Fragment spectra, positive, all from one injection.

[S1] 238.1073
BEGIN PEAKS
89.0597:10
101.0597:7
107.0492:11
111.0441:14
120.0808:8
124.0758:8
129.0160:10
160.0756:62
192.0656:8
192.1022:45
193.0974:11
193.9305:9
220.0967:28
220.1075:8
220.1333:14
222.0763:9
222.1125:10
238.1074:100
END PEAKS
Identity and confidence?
Likely formula C12H15NO4 ([M+H]+, ion C12H16NO4+). (p = 0.92). RT = 0.6 min.
Peak formulas, by exact mass: 238.1074 C12H16NO4+ precursor | 222.0763 C11H12NO4+ (CH4 lost) | 220.0967 C12H14NO3+ (H2O lost) | 192.1022 C11H14NO2+ (CH2O2 lost) | 192.0656 C10H10NO3+ (C2H6O lost) | 160.0756 C10H10NO+ (C2H6O3 lost) | 124.0758 C7H10NO+ (C5H6O3 lost) | 120.0808 C8H10N+ (C4H6O4 lost) | 111.0441 C6H7O2+ (C6H9NO2 lost) | 107.0492 C7H7O+ (C5H9NO3 lost) | 101.0597 C5H9O2+ (C7H7NO2 lost) | 89.0597 C4H9O2+ (C8H7NO2 lost)

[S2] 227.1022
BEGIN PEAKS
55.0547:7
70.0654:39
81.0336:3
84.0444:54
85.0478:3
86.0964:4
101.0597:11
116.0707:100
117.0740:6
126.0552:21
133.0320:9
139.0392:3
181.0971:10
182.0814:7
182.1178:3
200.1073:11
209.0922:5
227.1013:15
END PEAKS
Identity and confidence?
Likely formula C10H14N2O4 ([M+H]+, ion C10H15N2O4+). (p = 0.83). RT = 0.7 min.
Peak formulas, by exact mass: 227.1013 C10H15N2O4+ precursor | 209.0922 C10H13N2O3+ (H2O lost) | 182.0814 C9H12NO3+ (CH3NO lost) | 181.0971 C9H13N2O2+ (CH2O2 lost) | 126.0552 C6H8NO2+ (C4H7NO2 lost) | 116.0707 C5H10NO2+ (C5H5NO2 lost) | 101.0597 C5H9O2+ (C5H6N2O2 lost) | 84.0444 C4H6NO+ (C6H9NO3 lost) | 70.0654 C4H8N+ (C6H7NO4 lost) | 55.0547 C4H7+ (C6H8N2O4 lost)
Ranked candidates for C10H14N2O4 [M+H]+: PyroGlu-Pro, O=C1CCC(C(=O)N2CCCC2C(=O)O)N1, p=0.20 | O=C(O)C1CCC(=O)N1C(=O)C1CCCN1, p=0.06 | not listed, p=0.74

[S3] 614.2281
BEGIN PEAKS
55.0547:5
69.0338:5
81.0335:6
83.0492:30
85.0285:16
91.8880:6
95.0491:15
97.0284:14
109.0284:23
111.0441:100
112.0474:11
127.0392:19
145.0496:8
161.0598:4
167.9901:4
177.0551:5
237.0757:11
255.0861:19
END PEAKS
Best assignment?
Likely formula C24H36O17 ([M+NH4]+, ion C24H40NO17+). (p = 0.98). RT = 0.7 min.
Peak formulas, by exact mass: 255.0861 C12H15O6+ | 237.0757 C12H13O5+ | 177.0551 C10H9O3+ | 161.0598 C10H9O2+ | 145.0496 C6H9O4+ | 127.0392 C6H7O3+ | 111.0441 C6H7O2+ | 109.0284 C6H5O2+ | 97.0284 C5H5O2+ | 95.0491 C6H7O+ | 85.0285 C4H5O2+ | 83.0492 C5H7O+ | 81.0335 C5H5O+ | 69.0338 C4H5O+ | 55.0547 C4H7+

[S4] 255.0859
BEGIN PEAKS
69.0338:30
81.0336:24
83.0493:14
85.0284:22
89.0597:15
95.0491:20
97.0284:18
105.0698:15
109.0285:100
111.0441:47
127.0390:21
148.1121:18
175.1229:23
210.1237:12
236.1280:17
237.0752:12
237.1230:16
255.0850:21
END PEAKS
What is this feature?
Ion formula C12H15O6+; adduct and structure open. (p = 0.96). RT = 0.8 min.
Peak formulas, by exact mass: 255.0850 C12H15O6+ precursor | 237.0752 C12H13O5+ (H2O lost) | 127.0390 C6H7O3+ (C6H8O3 lost) | 111.0441 C6H7O2+ (C6H8O4 lost) | 109.0285 C6H5O2+ (C6H10O4 lost) | 105.0698 C8H9+ (C4H6O6 lost) | 97.0284 C5H5O2+ (C7H10O4 lost) | 95.0491 C6H7O+ (C6H8O5 lost) | 89.0597 C4H9O2+ (C8H6O4 lost) | 85.0284 C4H5O2+ (C8H10O4 lost) | 83.0493 C5H7O+ (C7H8O5 lost) | 81.0336 C5H5O+ (C7H10O5 lost) | 69.0338 C4H5O+ (C8H10O5 lost)

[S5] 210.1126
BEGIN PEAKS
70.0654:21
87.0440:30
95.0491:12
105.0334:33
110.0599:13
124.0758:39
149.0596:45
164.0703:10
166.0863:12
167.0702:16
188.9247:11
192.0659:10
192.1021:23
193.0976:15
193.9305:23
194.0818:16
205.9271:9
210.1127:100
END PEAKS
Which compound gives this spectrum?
Likely formula C11H15NO3 ([M+H]+, ion C11H16NO3+). (p = 0.83). RT = 0.8 min.
Peak formulas, by exact mass: 210.1127 C11H16NO3+ precursor | 194.0818 C10H12NO3+ (CH4 lost) | 192.1021 C11H14NO2+ (H2O lost) | 167.0702 C9H11O3+ (C2H5N lost) | 166.0863 C9H12NO2+ (C2H4O lost) | 164.0703 C9H10NO2+ (C2H6O lost) | 149.0596 C9H9O2+ (C2H7NO lost) | 124.0758 C7H10NO+ (C4H6O2 lost) | 110.0599 C6H8NO+ (C5H8O2 lost) | 105.0334 C7H5O+ (C4H11NO2 lost) | 95.0491 C6H7O+ (C5H9NO2 lost) | 87.0440 C4H7O2+ (C7H9NO lost) | 70.0654 C4H8N+ (C7H8O3 lost)
Ranked candidates for C11H15NO3 [M+H]+: N,N-bis(2-hydroxyethyl)benzamide, O=C(c1ccccc1)N(CCO)CCO, p=0.32 | 4-(4-methoxyanilino)butanoic acid, COc1ccc(NCCCC(=O)O)cc1, p=0.05 | not listed, p=0.63

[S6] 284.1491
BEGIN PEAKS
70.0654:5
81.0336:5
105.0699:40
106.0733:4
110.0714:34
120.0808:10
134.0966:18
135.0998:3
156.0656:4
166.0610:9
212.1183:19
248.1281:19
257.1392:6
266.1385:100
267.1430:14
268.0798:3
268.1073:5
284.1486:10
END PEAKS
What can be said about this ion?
Likely formula C14H21NO5 ([M+H]+, ion C14H22NO5+). (p = 0.95). RT = 0.8 min.
Peak formulas, by exact mass: 284.1486 C14H22NO5+ precursor | 266.1385 C14H20NO4+ (H2O lost) | 257.1392 C13H21O5+ (HCN lost) | 248.1281 C14H18NO3+ (2 H2O lost) | 156.0656 C7H10NO3+ (C7H12O2 lost) | 134.0966 C9H12N+ (C5H10O5 lost) | 120.0808 C8H10N+ (C6H12O5 lost) | 105.0699 C8H9+ (C6H13NO5 lost) | 81.0336 C5H5O+ | 70.0654 C4H8N+

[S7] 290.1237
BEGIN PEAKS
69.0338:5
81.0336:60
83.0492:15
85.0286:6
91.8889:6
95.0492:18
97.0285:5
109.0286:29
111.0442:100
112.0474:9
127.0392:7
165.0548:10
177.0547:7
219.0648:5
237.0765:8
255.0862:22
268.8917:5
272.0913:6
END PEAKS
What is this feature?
Likely formula C12H16O7 ([M+NH4]+, ion C12H20NO7+). (p = 0.93). RT = 0.9 min.
Peak formulas, by exact mass: 255.0862 C12H15O6+ (H2O + NH3 lost) | 237.0765 C12H13O5+ (2 H2O + NH3 lost) | 219.0648 C12H11O4+ (H9NO3 lost) | 177.0547 C10H9O3+ (C2H11NO4 lost) | 165.0548 C9H9O3+ (C3H11NO4 lost) | 127.0392 C6H7O3+ (C6H13NO4 lost) | 111.0442 C6H7O2+ (C6H13NO5 lost) | 109.0286 C6H5O2+ (C6H15NO5 lost) | 97.0285 C5H5O2+ (C7H15NO5 lost) | 95.0492 C6H7O+ (C6H13NO6 lost) | 85.0286 C4H5O2+ | 83.0492 C5H7O+ | 81.0336 C5H5O+ | 69.0338 C4H5O+

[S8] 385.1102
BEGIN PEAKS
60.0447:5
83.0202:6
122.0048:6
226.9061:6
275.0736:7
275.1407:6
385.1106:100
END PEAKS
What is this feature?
No annotation. RT = 0.9 min

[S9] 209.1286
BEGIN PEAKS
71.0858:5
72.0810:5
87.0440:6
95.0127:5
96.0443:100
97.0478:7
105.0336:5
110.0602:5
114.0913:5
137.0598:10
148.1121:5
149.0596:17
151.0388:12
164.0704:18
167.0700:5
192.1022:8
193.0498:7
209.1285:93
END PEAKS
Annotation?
Ion formula C11H17N2O2+; adduct and structure open. (p = 0.93). RT = 0.9 min.
Peak formulas, by exact mass: 209.1285 C11H17N2O2+ precursor | 192.1022 C11H14NO2+ (NH3 lost) | 164.0704 C9H10NO2+ (C2H7N lost) | 149.0596 C9H9O2+ (C2H8N2 lost) | 148.1121 C10H14N+ (CH3NO2 lost) | 137.0598 C8H9O2+ (C3H8N2 lost) | 114.0913 C6H12NO+ (C5H5NO lost) | 110.0602 C6H8NO+ (C5H9NO lost) | 105.0336 C7H5O+ (C4H12N2O lost) | 96.0443 C5H6NO+ (C6H11NO lost) | 95.0127 C5H3O2+ (C6H14N2 lost) | 87.0440 C4H7O2+ (C7H10N2 lost) | 72.0810 C4H10N+ (C7H7NO2 lost) | 71.0858 C5H11+ (C6H6N2O2 lost)

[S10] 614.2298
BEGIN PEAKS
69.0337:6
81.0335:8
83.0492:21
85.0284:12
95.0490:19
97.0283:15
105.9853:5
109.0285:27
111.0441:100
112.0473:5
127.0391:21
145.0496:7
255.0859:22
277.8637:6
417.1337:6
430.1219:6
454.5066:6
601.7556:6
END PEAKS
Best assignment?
Likely formula C24H36O17 ([M+NH4]+, ion C24H40NO17+). (p = 0.97). RT = 1.0 min.
Peak formulas, by exact mass: 255.0859 C12H15O6+ | 145.0496 C6H9O4+ | 127.0391 C6H7O3+ | 111.0441 C6H7O2+ | 109.0285 C6H5O2+ | 97.0283 C5H5O2+ | 95.0490 C6H7O+ | 85.0284 C4H5O2+ | 83.0492 C5H7O+ | 81.0335 C5H5O+ | 69.0337 C4H5O+

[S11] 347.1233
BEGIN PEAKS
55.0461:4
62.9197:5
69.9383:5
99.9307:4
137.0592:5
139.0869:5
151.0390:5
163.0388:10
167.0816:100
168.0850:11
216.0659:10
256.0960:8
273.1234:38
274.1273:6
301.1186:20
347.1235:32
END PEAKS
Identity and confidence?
Likely formula C17H18N2O6 ([M+H]+, ion C17H19N2O6+). (p = 0.96). RT = 1.2 min.
Peak formulas, by exact mass: 347.1235 C17H19N2O6+ precursor | 301.1186 C16H17N2O4+ (CH2O2 lost) | 273.1234 C15H17N2O3+ (C2H2O3 lost) | 256.0960 C15H14NO3+ (C2H5NO3 lost) | 216.0659 C12H10NO3+ (C5H9NO3 lost) | 167.0816 C8H11N2O2+ (C9H8O4 lost) | 163.0388 C9H7O3+ (C8H12N2O3 lost) | 151.0390 C8H7O3+ (C9H12N2O3 lost) | 139.0869 C7H11N2O+ | 137.0592 C8H9O2+

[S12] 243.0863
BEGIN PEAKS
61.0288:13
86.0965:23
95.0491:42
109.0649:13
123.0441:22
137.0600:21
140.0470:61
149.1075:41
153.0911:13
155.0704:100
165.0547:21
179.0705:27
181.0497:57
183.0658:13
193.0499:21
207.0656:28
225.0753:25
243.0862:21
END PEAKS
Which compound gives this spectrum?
C11H15O6+ fits the precursor and fragments; [M+H]+ of C11H14O6. Structure not assigned. RT = 1.4 min.
Peak formulas, by exact mass: 243.0862 C11H15O6+ precursor | 225.0753 C11H13O5+ (H2O lost) | 207.0656 C11H11O4+ (2 H2O lost) | 193.0499 C10H9O4+ (CH6O2 lost) | 183.0658 C9H11O4+ (C2H4O2 lost) | 181.0497 C9H9O4+ (C2H6O2 lost) | 179.0705 C10H11O3+ (CH2O2 + H2O lost) | 165.0547 C9H9O3+ (C2H6O3 lost) | 155.0704 C8H11O3+ (C3H4O3 lost) | 153.0911 C9H13O2+ (C2H2O4 lost) | 140.0470 C7H8O3+• | 137.0600 C8H9O2+ (C3H6O4 lost) | 123.0441 C7H7O2+ (C4H8O4 lost) | 109.0649 C7H9O+ (C4H6O5 lost) | 95.0491 C6H7O+ (C5H8O5 lost) | 61.0288 C2H5O2+ (C9H10O4 lost)

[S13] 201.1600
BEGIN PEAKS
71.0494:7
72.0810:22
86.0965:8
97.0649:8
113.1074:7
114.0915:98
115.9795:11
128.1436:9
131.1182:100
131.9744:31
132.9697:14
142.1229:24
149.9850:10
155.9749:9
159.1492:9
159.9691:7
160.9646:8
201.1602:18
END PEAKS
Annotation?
Likely formula C10H20N2O2 ([M+H]+, ion C10H21N2O2+). (p = 0.96). RT = 1.4 min.
Peak formulas, by exact mass: 201.1602 C10H21N2O2+ precursor | 159.1492 C8H19N2O+ (C2H2O lost) | 142.1229 C8H16NO+ (C2H5NO lost) | 131.1182 C6H15N2O+ (C4H6O lost) | 128.1436 C8H18N+ (C2H3NO2 lost) | 114.0915 C6H12NO+ (C4H9NO lost) | 113.1074 C6H13N2+ (C4H8O2 lost) | 97.0649 C6H9O+ (C4H12N2O lost) | 86.0965 C5H12N+ (C5H9NO2 lost) | 72.0810 C4H10N+ (C6H11NO2 lost) | 71.0494 C4H7O+ (C6H14N2O lost)

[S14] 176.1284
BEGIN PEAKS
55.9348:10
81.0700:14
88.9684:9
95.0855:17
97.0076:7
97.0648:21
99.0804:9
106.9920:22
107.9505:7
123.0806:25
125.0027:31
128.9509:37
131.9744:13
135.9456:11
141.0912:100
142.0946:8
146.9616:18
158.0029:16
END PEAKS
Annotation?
Likely formula C8H14O3 ([M+NH4]+, ion C8H18NO3+). (p = 0.93). RT = 1.4 min.
Peak formulas, by exact mass: 141.0912 C8H13O2+ (H2O + NH3 lost) | 123.0806 C8H11O+ (2 H2O + NH3 lost) | 99.0804 C6H11O+ (C2H7NO2 lost) | 97.0648 C6H9O+ (C2H9NO2 lost) | 95.0855 C7H11+ (CH7NO3 lost) | 81.0700 C6H9+ (C2H9NO3 lost)
Ranked candidates for C8H14O3 [M+NH4]+: 5-ethyl-5-[(1R)-1-hydroxyethyl]oxolan-2-one, CCC1(C(C)O)CCC(=O)O1, p=0.05 | 4-ethyl-5-oxohexanoic acid, CCC(CCC(=O)O)C(C)=O, p=0.05 | 6-(1-hydroxyethyl)-5-methyloxan-2-one, CC(O)C1OC(=O)CCC1C, p=0.04 | not listed, p=0.86

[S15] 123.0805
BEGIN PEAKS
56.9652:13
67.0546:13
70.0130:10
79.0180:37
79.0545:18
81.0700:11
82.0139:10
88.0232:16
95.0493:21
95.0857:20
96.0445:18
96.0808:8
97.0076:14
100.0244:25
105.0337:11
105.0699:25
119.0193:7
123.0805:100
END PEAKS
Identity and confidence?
Likely formula C8H10O ([M+H]+, ion C8H11O+). (p = 0.92). RT = 1.5 min.
Peak formulas, by exact mass: 123.0805 C8H11O+ precursor | 105.0699 C8H9+ (H2O lost) | 95.0857 C7H11+ (CO lost) | 95.0493 C6H7O+ (C2H4 lost) | 81.0700 C6H9+ (C2H2O lost) | 79.0545 C6H7+ (C2H4O lost) | 79.0180 C5H3O+ (C3H8 lost) | 67.0546 C5H7+ (C3H4O lost)

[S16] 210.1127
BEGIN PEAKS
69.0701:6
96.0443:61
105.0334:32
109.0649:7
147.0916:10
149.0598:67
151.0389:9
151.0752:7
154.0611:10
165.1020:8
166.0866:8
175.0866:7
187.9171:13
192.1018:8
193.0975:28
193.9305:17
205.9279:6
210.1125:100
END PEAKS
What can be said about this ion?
Ion formula C11H16NO3+; adduct and structure open. (p = 0.93). RT = 1.5 min.
Peak formulas, by exact mass: 210.1125 C11H16NO3+ precursor | 192.1018 C11H14NO2+ (H2O lost) | 166.0866 C9H12NO2+ (C2H4O lost) | 151.0752 C9H11O2+ (C2H5NO lost) | 151.0389 C8H7O3+ (C3H9N lost) | 149.0598 C9H9O2+ (C2H7NO lost) | 109.0649 C7H9O+ (C4H7NO2 lost) | 105.0334 C7H5O+ (C4H11NO2 lost) | 96.0443 C5H6NO+ (C6H10O2 lost) | 69.0701 C5H9+ (C6H7NO3 lost)

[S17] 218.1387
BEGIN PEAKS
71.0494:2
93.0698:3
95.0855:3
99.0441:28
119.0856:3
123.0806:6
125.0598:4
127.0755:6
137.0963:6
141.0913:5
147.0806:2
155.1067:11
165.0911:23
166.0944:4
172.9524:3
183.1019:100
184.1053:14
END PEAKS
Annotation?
Likely formula C10H16O4 ([M+NH4]+, ion C10H20NO4+). (p = 0.99). RT = 1.5 min.
Peak formulas, by exact mass: 183.1019 C10H15O3+ (H2O + NH3 lost) | 165.0911 C10H13O2+ (2 H2O + NH3 lost) | 155.1067 C9H15O2+ (CH5NO2 lost) | 141.0913 C8H13O2+ (C2H7NO2 lost) | 137.0963 C9H13O+ (CH7NO3 lost) | 127.0755 C7H11O2+ (C3H9NO2 lost) | 123.0806 C8H11O+ (C2H9NO3 lost) | 99.0441 C5H7O2+ (C5H13NO2 lost)
Ranked candidates for C10H16O4 [M+NH4]+: 6,9-dioxo-decanoic acid, CC(=O)CCC(=O)CCCCC(=O)O, p=0.18 | not listed, p=0.82

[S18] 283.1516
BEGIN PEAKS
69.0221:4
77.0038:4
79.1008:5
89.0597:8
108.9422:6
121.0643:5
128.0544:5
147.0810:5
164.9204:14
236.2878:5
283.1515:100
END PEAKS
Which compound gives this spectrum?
No annotation. RT = 1.6 min

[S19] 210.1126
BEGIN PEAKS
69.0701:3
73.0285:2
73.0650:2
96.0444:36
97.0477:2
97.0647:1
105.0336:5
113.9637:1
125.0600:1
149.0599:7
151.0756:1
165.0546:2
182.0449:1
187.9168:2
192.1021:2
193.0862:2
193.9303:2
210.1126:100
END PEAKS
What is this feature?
Ion formula C11H16NO3+; adduct and structure open. (p = 0.98). RT = 1.6 min.
Peak formulas, by exact mass: 210.1126 C11H16NO3+ precursor | 193.0862 C11H13O3+ (NH3 lost) | 192.1021 C11H14NO2+ (H2O lost) | 165.0546 C9H9O3+ (C2H7N lost) | 149.0599 C9H9O2+ (C2H7NO lost) | 105.0336 C7H5O+ (C4H11NO2 lost) | 96.0444 C5H6NO+ (C6H10O2 lost) | 73.0650 C4H9O+ (C7H7NO2 lost) | 73.0285 C3H5O2+ (C8H11NO lost) | 69.0701 C5H9+ (C6H7NO3 lost)

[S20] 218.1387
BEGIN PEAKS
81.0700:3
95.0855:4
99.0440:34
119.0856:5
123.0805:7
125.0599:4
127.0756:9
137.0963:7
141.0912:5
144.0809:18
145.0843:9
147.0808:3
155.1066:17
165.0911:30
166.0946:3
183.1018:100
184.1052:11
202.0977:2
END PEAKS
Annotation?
Likely formula C10H16O4 ([M+NH4]+, ion C10H20NO4+). (p = 0.98). RT = 1.9 min.
Peak formulas, by exact mass: 183.1018 C10H15O3+ (H2O + NH3 lost) | 165.0911 C10H13O2+ (2 H2O + NH3 lost) | 155.1066 C9H15O2+ (CH5NO2 lost) | 141.0912 C8H13O2+ (C2H7NO2 lost) | 137.0963 C9H13O+ (CH7NO3 lost) | 127.0756 C7H11O2+ (C3H9NO2 lost) | 123.0805 C8H11O+ (C2H9NO3 lost) | 119.0856 C9H11+ (CH9NO4 lost) | 99.0440 C5H7O2+ (C5H13NO2 lost)
Ranked candidates for C10H16O4 [M+NH4]+: 6,9-dioxo-decanoic acid, CC(=O)CCC(=O)CCCCC(=O)O, p=0.17 | not listed, p=0.83

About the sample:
Organism or sample type: Homo sapiens
Acquired on: Q Exactive
Material: stool
Clinical group: schizophrenia
Method: positive mode, Q Exactive
Project: Schizophrenia and aging study
Accession: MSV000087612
